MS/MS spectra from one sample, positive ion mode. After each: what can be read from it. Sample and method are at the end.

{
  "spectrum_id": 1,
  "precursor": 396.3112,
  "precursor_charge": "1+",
  "peak_list": [[85.0286, 100, "C4H5O2+"], [396.3118, 37, "C23H42NO4+ precursor"], [60.0813, 14, "C3H10N+"], [69.0703, 7, "C5H9+"], [81.0701, 3]]
}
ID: Composition C23H42NO4+; not identified further. Class: Fatty Acyls. Confidence 1.00. It comes off at 5.7 min.

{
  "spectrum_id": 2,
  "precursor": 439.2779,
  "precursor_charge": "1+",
  "peak_list": [[439.2781, 100, "C21H40N2NaO6+ precursor"], [128.0319, 24, "C3H7NNaO3+"], [352.2460, 23, "C18H35NNaO4+ (C3H5NO2 lost)"], [421.2682, 9, "C21H38N2NaO5+ (H2O lost)"], [334.2357, 3, "C18H33NNaO3+"], [299.2572, 3, "C18H35O3+"], [110.0213, 2, "C3H5NNaO2+"], [353.2501, 1], [210.8522, 1], [180.1263, 1], [227.0641, 1, "C7H12N2NaO5+"], [140.0327, 1], [97.1235, 1], [81.0706, 1], [58.8962, 1], [56.9898, 1]]
}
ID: Ion C21H40N2NaO6+, likely [M+Na]+ of C21H40N2O6; structure open. Class: Carboxylic acids and derivatives. Confidence 0.98. It comes off at 5.9 min.
Ranked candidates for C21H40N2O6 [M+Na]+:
  CCCCCCCCCCCCCC(O)CC(=O)NCC(=O)NC(CO)C(=O)O (in silico) (7%)
  CC(C)CCCCCCCCCCC(O)CC(=O)NCC(=O)NC(CO)C(=O)O (in silico) (5%)
  other (88%)

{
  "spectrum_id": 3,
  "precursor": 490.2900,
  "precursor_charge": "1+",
  "peak_list": [[104.1070, 100, "C5H14NO+"], [431.2174, 34, "C19H37NaO7P+ (C3H9N lost)"], [146.9819, 18, "C2H5NaO4P+"], [86.0964, 15, "C5H12N+"], [490.2926, 14, "C22H46NNaO7P+ precursor"], [285.2430, 10, "C17H33O3+"]]
}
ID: C22H46NO7P, seen as [M+Na]+: LPC 14:0. Belongs to lysophosphatidylcholine. It comes off at 5.6 min.

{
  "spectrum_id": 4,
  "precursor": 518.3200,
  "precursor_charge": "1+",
  "peak_list": [[184.0733, 100], [104.1070, 68, "C5H14NO+"], [86.0966, 38, "C5H12N+"], [518.3239, 8, "C24H50NNaO7P+ precursor"], [359.8983, 5]]
}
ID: Composition C24H50NNaO7P+; not identified further. Class: Glycerophospholipids. This ion alone may not settle the call. Confidence 0.96. It comes off at 5.7 min.

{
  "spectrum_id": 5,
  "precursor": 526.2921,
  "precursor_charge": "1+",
  "peak_list": [[385.2740, 100, "C25H37O3+"], [93.0703, 30, "C7H9+"], [81.0701, 30, "C6H9+"], [79.0546, 29, "C6H7+"], [67.0547, 27, "C5H7+"], [131.0855, 27, "C10H11+"], [91.0544, 25, "C7H7+"], [105.0702, 13, "C8H9+"], [119.0856, 11, "C9H11+"], [133.1014, 7, "C10H13+"], [117.0702, 7, "C9H9+"], [344.1258, 6, "C15H23NO6P+"], [69.0705, 6, "C5H9+"]]
}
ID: lysophosphatidylethanolamine; LPE 22:6; C27H44NO7P; [M+H]+. It comes off at 5.9 min.

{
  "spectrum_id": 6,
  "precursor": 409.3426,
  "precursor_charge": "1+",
  "peak_list": [[84.0810, 100, "C5H10N+"], [129.1023, 56], [130.0864, 41, "C6H12NO2+"], [409.3436, 38, "C24H45N2O3+ precursor"], [147.1135, 18, "C6H15N2O2+"], [238.2530, 6], [95.0855, 4, "C7H11+"]]
}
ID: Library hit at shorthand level: FA 18:2 amide of lysine | C24H44N2O3 | [M+H]+. The chain is known only by its carbons and double bonds. Class: N-acyl amide. It comes off at 5.7 min.

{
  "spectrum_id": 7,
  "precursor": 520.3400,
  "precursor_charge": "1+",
  "peak_list": [[184.0734, 100, "C5H15NO4P+"], [104.1068, 24, "C5H14NO+"], [86.0966, 11, "C5H12N+"], [148.0040, 10], [124.9997, 4, "C2H6O4P+"], [520.3341, 3]]
}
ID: [M+H]+ of LPC 18:2, C26H50NO7P (rule-based lipid annotation). Double-bond position and branching are not determined. It comes off at 5.9 min.

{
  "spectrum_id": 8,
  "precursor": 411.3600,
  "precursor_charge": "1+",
  "peak_list": [[84.0809, 100, "C5H10N+"], [129.1023, 63], [411.3605, 53, "C24H47N2O3+ precursor"], [130.0865, 38, "C6H12NO2+"], [147.1127, 28, "C6H15N2O2+"], [95.0856, 4], [238.2516, 3], [356.1732, 3], [269.1356, 3]]
}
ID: Ion C24H47N2O3+, likely [M+H]+ of C24H46N2O3; structure open. Class: Carboxylic acids and derivatives. Confidence 1.00. It comes off at 6.0 min.

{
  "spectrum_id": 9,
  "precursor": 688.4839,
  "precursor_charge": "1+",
  "peak_list": [[131.0704, 100, "C6H11O3+"], [59.0496, 88, "C3H7O+"], [86.0964, 17], [103.0754, 14, "C5H11O2+"], [117.0909, 13, "C6H13O2+"], [70.0655, 11], [120.0808, 9], [72.0811, 8], [175.1329, 6, "C9H19O3+"], [84.0445, 6], [129.1025, 3], [84.0809, 3], [110.0713, 3], [132.0740, 3]]
}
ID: Ion C33H70NO13+, likely [M+NH4]+ of C33H66O13; structure open. Class: Organooxygen compounds. Confidence 0.95. It comes off at 5.6 min.
Ranked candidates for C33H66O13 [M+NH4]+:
  CC(O)COC(C)COC(C)COC(C)COC(C)COC(C)COC(C)COC(C)COC(C)COC(C)COC(C)C(=O)O (in silico) (10%)
  CC(O)COC(C)COC(C)COC(C)COC(C)COC(C)COC(C)COC(C)COC(C)COC(C)COCCC(=O)O (8%)
  other (82%)

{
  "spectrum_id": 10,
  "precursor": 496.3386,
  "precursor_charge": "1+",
  "peak_list": [[184.0735, 100, "C5H15NO4P+"], [104.1070, 60, "C5H14NO+"], [86.0965, 15, "C5H12N+"], [478.3322, 4], [496.3362, 4, "C24H51NO7P+ precursor"], [124.9997, 4], [325.7260, 3], [73.9589, 3]]
}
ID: LPC 16:0, C24H50NO7P, [M+H]+; lysophosphatidylcholine by its class-specific fragments. Branching and the place of the chain on the backbone are not determined. It comes off at 6.0 min.

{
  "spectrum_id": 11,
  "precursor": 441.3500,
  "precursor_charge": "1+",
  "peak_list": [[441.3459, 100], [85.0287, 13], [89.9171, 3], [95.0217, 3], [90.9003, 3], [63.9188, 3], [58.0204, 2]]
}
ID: No annotation. It comes off at 5.4 min.

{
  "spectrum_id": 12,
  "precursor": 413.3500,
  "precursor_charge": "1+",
  "peak_list": [[413.3471, 100, "C22H45N4O3+ precursor"], [158.0929, 46, "C6H12N3O2+"], [116.0709, 25, "C5H10NO2+"], [70.0656, 25, "C4H8N+"], [175.1185, 13, "C6H15N4O2+"], [81.0700, 10, "C6H9+"], [112.0868, 8, "C5H10N3+"], [95.0855, 8, "C7H11+"], [115.0865, 8, "C5H11N2O+"], [354.3008, 7, "C21H40NO3+ (CH5N3 lost)"], [396.3216, 7, "C22H42N3O3+ (NH3 lost)"], [121.1006, 6], [60.0560, 5], [68.9680, 5], [72.0809, 5, "C4H10N+"]]
}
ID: Level 3: C22H44N4O3 | [M+H]+ | C16:0 N-Acyl Arginine or isomer | CCCCCCCCCCCCCCCC(=O)NC(CCCN=C(N)N)C(=O)O The spectrum does not place double bonds or branches. It comes off at 5.9 min.

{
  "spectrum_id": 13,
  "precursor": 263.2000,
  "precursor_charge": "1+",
  "peak_list": [[263.2003, 100, "C17H27O2+ precursor"], [93.0699, 51, "C7H9+"], [119.0857, 45, "C9H11+"], [133.1014, 45, "C10H13+"], [107.0857, 37, "C8H11+"], [105.0701, 36, "C8H9+"], [79.0544, 31, "C6H7+"], [81.0701, 31, "C6H9+"], [67.0546, 27, "C5H7+"], [147.1170, 27, "C11H15+"], [175.1121, 26, "C12H15O+ (C5H12O lost)"], [121.1011, 24, "C9H13+"], [161.0961, 24, "C11H13O+"], [149.1325, 22, "C11H17+"], [91.0542, 21, "C7H7+"], [109.1013, 19, "C8H13+"], [161.1328, 14, "C12H17+"], [95.0857, 13, "C7H11+"], [135.1173, 13, "C10H15+"], [203.1807, 13], [171.1169, 12], [245.1897, 12, "C17H25O+ (H2O lost)"], [131.0857, 11, "C10H11+"], [193.1223, 11, "C12H17O2+ (C5H10 lost)"], [189.1278, 10, "C13H17O+ (C4H10O lost)"], [145.1017, 10, "C11H13+"], [179.1072, 9, "C11H15O2+ (C6H12 lost)"], [55.0546, 9, "C4H7+"], [117.0696, 9, "C9H9+"], [143.0852, 8, "C11H11+"], [207.1396, 8], [147.0807, 7, "C10H11O+"], [109.0649, 7, "C7H9O+"], [69.0703, 7, "C5H9+"], [83.0856, 7, "C6H11+"], [227.1806, 6, "C17H23+ (2 H2O lost)"]]
}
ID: Composition C17H27O2+; not identified further. Confidence 1.00. It comes off at 5.7 min.

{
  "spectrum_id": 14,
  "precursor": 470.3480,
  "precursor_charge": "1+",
  "peak_list": [[85.0286, 100, "C4H5O2+"], [470.3461, 90, "C26H48NO6+ precursor"], [60.0812, 28, "C3H10N+"], [277.2167, 21, "C18H29O2+"], [121.1013, 19, "C9H13+"], [144.1021, 9, "C7H14NO2+"], [379.2488, 7], [67.0546, 6, "C5H7+"], [104.1070, 6, "C5H14NO+"], [330.3466, 5], [361.2433, 5], [102.1398, 5], [259.2876, 5], [136.1724, 5], [68.9868, 4], [85.9209, 4]]
}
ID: Fragments are those of a acylcarnitine. Mass fits CAR 19:2;O2, C26H47NO6, as [M+H]+. It comes off at 5.7 min.

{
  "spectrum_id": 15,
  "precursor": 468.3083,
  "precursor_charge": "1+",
  "peak_list": [[184.0735, 100, "C5H15NO4P+"], [104.1071, 84, "C5H14NO+"], [86.0966, 18, "C5H12N+"], [468.3105, 10, "C22H47NO7P+ precursor"], [450.2977, 6, "C22H45NO6P+ (H2O lost)"], [125.0000, 5, "C2H6O4P+"], [60.0814, 5, "C3H10N+"]]
}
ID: lysophosphatidylcholine; LPC 14:0; C22H46NO7P; [M+H]+. It comes off at 5.6 min.

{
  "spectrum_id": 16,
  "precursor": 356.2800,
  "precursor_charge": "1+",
  "peak_list": [[85.0286, 100, "C4H5O2+"], [356.2798, 44, "C20H38NO4+ precursor"], [60.0813, 9, "C3H10N+"], [297.2047, 7], [95.0856, 6, "C7H11+"], [97.1012, 5, "C7H13+"], [83.0858, 4, "C6H11+"], [145.1019, 4, "C11H13+"], [107.0855, 4, "C8H11+"], [159.1176, 4], [119.0859, 4], [81.0699, 4]]
}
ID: CAR 13:1, C20H37NO4, [M+H]+; acylcarnitine by its class-specific fragments. It comes off at 5.2 min.

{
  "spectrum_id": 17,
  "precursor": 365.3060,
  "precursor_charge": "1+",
  "peak_list": [[123.0441, 100, "C7H7O2+"], [138.0551, 12], [347.2969, 11]]
}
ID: Ion C23H41O3+, likely [M+H]+ of C23H40O3; structure open. Confidence 0.97. It comes off at 6.0 min.

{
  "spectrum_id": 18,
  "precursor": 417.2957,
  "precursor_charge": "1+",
  "peak_list": [[145.0608, 100, "C5H9N2O3+"], [106.0501, 36, "C3H8NO3+"], [137.0599, 36, "C8H9O2+"], [399.2854, 16, "C21H39N2O5+ (H2O lost)"], [312.2531, 15, "C18H34NO3+"], [116.0343, 14, "C4H6NO3+"], [266.2480, 13, "C17H32NO+"], [119.0856, 12, "C9H11+"], [60.0448, 7, "C2H6NO+"], [85.0286, 7, "C4H5O2+"], [284.2589, 7, "C17H34NO2+"], [95.0856, 7, "C7H11+"], [381.2757, 6, "C21H37N2O4+ (2 H2O lost)"], [163.0721, 5, "C5H11N2O4+"], [109.1011, 4, "C8H13+"], [120.0890, 4], [71.0861, 4], [149.1327, 3], [135.1171, 3], [81.0704, 3], [187.0707, 3], [83.0854, 3]]
}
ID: Ion C21H41N2O6+, likely [M+H]+ of C21H40N2O6; structure open. Class: Carboxylic acids and derivatives. Confidence 0.94. It comes off at 5.9 min.
Ranked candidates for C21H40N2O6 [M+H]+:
  CCCCCCCCCCCCCC(O)CC(=O)NCC(=O)NC(CO)C(=O)O (in silico) (15%)
  CC(C)CCCCCCCCCCC(O)CC(=O)NCC(=O)NC(CO)C(=O)O (in silico) (6%)
  other (79%)

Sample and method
Organism or sample type: Mus musculus
Acquired on: Q Exactive
Study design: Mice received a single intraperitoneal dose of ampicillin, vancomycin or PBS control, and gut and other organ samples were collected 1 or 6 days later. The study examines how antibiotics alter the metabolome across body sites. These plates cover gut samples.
Run details: method: reverse phase C18, positive ESI, Q Exactive; extract: methanol-water (1:1); material: caecum
Data set: ABX 3D Mouse Plates 1-16
